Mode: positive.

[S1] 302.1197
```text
(86.0971,5) "C5H12N+"
(102.0923,8) "C5H12NO+"
(110.0713,15)
(112.1004,5)
(112.8969,6)
(116.0718,5)
(132.1039,5)
(135.0030,20)
(143.0316,64) "C4H8NaO4+"
(149.0206,7)
(176.0657,78)
(182.0788,100) "C7H13NNaO3+"
(183.0824,9)
(302.1199,38) "C11H21NNaO7+ precursor"
```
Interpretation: C11H21NNaO7+; most likely C11H21NO7 as [M+Na]+. No structure assigned. (p = 0.96). RT = 22 s.
Possible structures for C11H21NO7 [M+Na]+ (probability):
CC(C)C(NC(C=O)C(O)C(O)C(O)CO)C(=O)O: 0.30
none of these: 0.70

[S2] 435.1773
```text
(57.0318,7)
(57.0339,36) "C3H5O+"
(75.0442,41) "C3H7O2+"
(89.0594,5) "C4H9O2+"
(93.0545,100) "C3H9O3+"
(106.0657,9) "C7H8N+"
(132.0445,46) "C8H6NO+"
(150.0564,7)
(204.0410,5)
(225.1036,6)
(269.0948,7) "C20H13O+"
(343.1324,8)
(384.9963,5)
(417.1688,9)
```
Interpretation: C21H27N2O8+; most likely C21H26N2O8 as [M+H]+. No structure assigned. Class: Benzene and substituted derivatives. (p = 0.96). RT = 165 s.
Possible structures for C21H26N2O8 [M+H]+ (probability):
O=C(Nc1ccc(Cc2ccc(NC(=O)OCC(O)CO)cc2)cc1)OCC(O)CO (in silico): 0.22
O=C(Nc1ccc(Cc2ccc(NC(=O)OC(CO)CO)cc2)cc1)OC(CO)CO: 0.08
none of these: 0.70

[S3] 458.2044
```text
(141.0198,7)
(151.0752,100) "C9H11O2+"
(247.1360,37) "C18H17N+•"
(265.1476,22) "C18H19NO+•"
(424.1566,7)
```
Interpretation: The ion is C21H32NO10+. Class: Organooxygen compounds. (p = 1.00). RT = 170 s

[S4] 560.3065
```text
(141.0197,18)
(213.1307,6)
(239.1757,5)
(253.1967,10)
(283.2088,7)
(295.2054,37) "C21H27O+"
(296.2115,9)
(313.2158,51)
(331.2256,100) "C21H31O3+"
(332.2352,23)
(349.2421,10)
(535.8073,5)
```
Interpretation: C27H46NO11+; most likely C27H42O11 as [M+NH4]+. No structure assigned. Class: Steroids and steroid derivatives. (p = 0.92). RT = 177 s.
Possible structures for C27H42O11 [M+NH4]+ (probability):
Cortolone-3-glucuronide, CC12CC(OC3OC(C(=O)O)C(O)C(O)C3O)CCC1CCC1C2C(=O)CC2(C)C1CCC2(O)C(O)CO: 0.44
CC12CCC(OC3OC(C(=O)O)C(O)C(O)C3O)CC1CCC1C2C(=O)CC2(C)C1CCC2(O)C(O)CO: 0.18
none of these: 0.38

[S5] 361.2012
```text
(97.0657,8) "C6H9O+"
(105.0697,10) "C8H9+"
(107.0866,8)
(119.0869,7)
(121.0648,35) "C8H9O+"
(135.0819,8)
(145.1010,10) "C11H13+"
(163.1115,70) "C11H15O+"
(164.1168,10)
(267.1735,14) "C19H23O+ (loss of C2H6O4)"
(309.1901,8)
(327.1999,10)
(343.1960,9)
(361.2003,100) "C21H29O5+ precursor"
```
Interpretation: C21H29O5+; most likely C21H28O5 as [M+H]+. No structure assigned. Class: Steroids and steroid derivatives. (p = 0.96). RT = 194 s.
Possible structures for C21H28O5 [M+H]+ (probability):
Cortisone, CC12CCC(=O)C=C1CCC1C2C(=O)CC2(C)C1CCC2(O)C(=O)CO: 0.30
CC12CCC(=O)C=C1CCC1C2C(O)CC2(C)C1CC1OC12C(=O)CO: 0.07
aldosterone hemiacetal, CC12CCC(=O)C=C1CCC1C2C2CC3(C(O)O2)C(C(=O)CO)CCC13: 0.06
CC12CCC(=O)C=C1CCC1C2C2CC34C(OC(O)C(O)C3CCC14)O2: 0.05
none of these: 0.52

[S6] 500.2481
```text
(89.0602,4)
(133.0865,4)
(141.0183,18) "C6H5O4+"
(151.0754,100) "C9H11O2+"
(152.0799,4)
(163.0751,33) "C10H11O2+"
(175.0775,16)
(191.1063,31) "C12H15O2+"
(247.1004,5)
(271.1700,4)
(289.1787,67) "C18H25O3+"
(290.1871,14) "C18H26O3+•"
(307.1922,10)
(356.3016,5)
```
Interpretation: C24H38NO10+; most likely C24H34O10 as [M+NH4]+. No structure assigned. (p = 0.98). RT = 216 s

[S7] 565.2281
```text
(164.0960,12)
(172.0778,26)
(189.1043,21) "C8H14FN2O2+"
(190.0891,22) "C11H11FN2+•"
(207.1161,56) "C16H15+"
(229.1009,21)
(257.0964,22)
(313.1170,42)
(341.1128,100)
(342.1219,23)
(359.1230,67)
(360.1330,24)
(511.2086,28) "C30H30F3O4+ (loss of C2H2N2)"
(529.2173,11)
```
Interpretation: Formula only (level 4): C32H31F3N2O4, [M+H]+. RT = 244 s

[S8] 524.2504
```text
(76.0398,3)
(81.0708,3)
(104.1079,14)
(184.0730,22) "C9H12O4+•"
(215.1086,5)
(243.1407,6)
(267.1782,27)
(285.1556,4)
(285.1842,100) "C19H25O2+"
(286.1867,20)
(331.1895,36) "C20H27O4+"
(332.1984,13) "C20H28O4+•"
(461.2235,9)
(462.2240,4)
```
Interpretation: C26H38NO10+; most likely C26H34O10 as [M+NH4]+. No structure assigned. (p = 0.97). RT = 251 s

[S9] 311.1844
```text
(57.0704,16) "C4H9+"
(73.0292,9) "C3H5O2+"
(95.0863,3)
(111.0451,4)
(153.0567,9)
(156.0129,3)
(156.0784,7)
(209.1172,100) "C12H17O3+"
(210.1205,19)
(237.1119,91) "C13H17O4+ (loss of C4H10O)"
(238.1190,15) "C13H18O4+•"
(255.1222,19) "C13H19O5+ (loss of C4H8)"
(269.1157,8)
(293.1773,6)
```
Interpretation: C17H27O5+; most likely C17H26O5 as [M+H]+. No structure assigned. (p = 0.81). RT = 267 s

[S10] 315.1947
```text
(69.0701,64) "C5H9+"
(95.0854,35) "C7H11+"
(109.1012,41) "C8H13+"
(121.1012,32) "C9H13+"
(135.0805,38) "C9H11O+"
(137.0962,72) "C9H13O+"
(147.1168,38) "C11H15+"
(149.0597,73)
(159.0803,79) "C11H11O+"
(201.1277,32) "C14H17O+"
(223.1113,37)
(241.1219,40) "C16H17O2+ (loss of C4H10O)"
(279.1732,37) "C20H23O+ (loss of 2 H2O)"
(297.1838,100) "C20H25O2+ (loss of H2O)"
```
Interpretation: C20H26O3, [M+H]+: 4-Oxoretinoic acid or an isomer (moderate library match). CC(C=CC1=C(C)C(=O)CCC1(C)C)=CC=CC(C)=CC(=O)O. RT = 297 s

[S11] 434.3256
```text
(76.0394,100) "C2H6NO2+"
(81.0699,13) "C6H9+"
(85.0656,15) "C5H9O+"
(95.0854,15) "C7H11+"
(107.0857,11) "C8H11+"
(135.1169,17) "C10H15+"
(149.1327,11) "C11H17+"
(184.0762,24)
(213.1636,16) "C16H21+"
(323.2726,48) "C24H35+"
(324.2758,16)
(341.2833,42) "C24H37O+ (loss of C2H7NO3)"
(416.3157,84) "C26H42NO3+ (loss of H2O)"
(417.3194,35)
```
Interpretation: Level 3: C26H43NO4 | [M+H]+ | Glycolithocholic acid or isomer | CC(CCC(=O)NCC(=O)O)C1CCC2C3CCC4CC(O)CCC4(C)C3CCC12C. Belongs to Lipids and lipid-like molecules / Steroids and steroid derivatives. RT = 299 s

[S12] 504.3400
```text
(60.0812,7) "C3H10N+"
(71.0737,3)
(81.0706,3)
(86.0964,45) "C5H12N+"
(95.0863,2)
(104.1069,100) "C5H14NO+"
(124.9998,22) "C2H6O4P+"
(181.0260,14) "C5H10O5P+"
(184.0733,35) "C5H15NO4P+"
(240.0990,10) "C8H19NO5P+"
(365.3119,2)
(445.2686,10) "C23H42O6P+ (loss of C3H9N)"
(446.2803,3)
(504.3414,6) "C26H51NO6P+ precursor"
```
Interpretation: C26H51NO6P+; most likely C26H50NO6P as [M+H]+. No structure assigned. Class: Glycerophospholipids. (p = 0.93). RT = 313 s

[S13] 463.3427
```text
(57.0703,33) "C4H9+"
(69.0701,33) "C5H9+"
(71.0857,43) "C5H11+"
(81.0699,58) "C6H9+"
(93.0697,32) "C7H9+"
(95.0854,51) "C7H11+"
(99.0804,33) "C6H11O+"
(107.0855,31) "C8H11+"
(119.0870,33)
(184.0733,71) "C9H12O4+•"
(315.2321,33) "C21H31O2+"
(411.3269,44)
(429.3359,100)
(447.3466,66)
```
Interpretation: Level 4: C28H47O5+. RT = 324 s

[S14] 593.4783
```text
(67.0544,64) "C5H7+"
(69.0701,40) "C5H9+"
(81.0699,99) "C6H9+"
(83.0855,36) "C6H11+"
(93.0698,37) "C7H9+"
(95.0854,100) "C7H11+"
(97.1011,41) "C7H13+"
(104.1070,48)
(107.0854,35) "C8H11+"
(109.1011,42) "C8H13+"
(121.1011,47) "C9H13+"
(139.1118,31) "C9H15O+"
(184.0732,29) "C9H12O4+•"
(279.2318,37) "C18H31O2+"
```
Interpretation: The ion is C36H65O6+. (p = 0.99). RT = 340 s

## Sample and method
Species: Homo sapiens
MS platform: Q Exactive
Preparation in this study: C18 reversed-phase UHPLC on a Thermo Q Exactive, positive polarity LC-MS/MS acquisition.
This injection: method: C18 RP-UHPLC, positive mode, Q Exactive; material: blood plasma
Project: ONR HumanStudy
Tags: Sleep
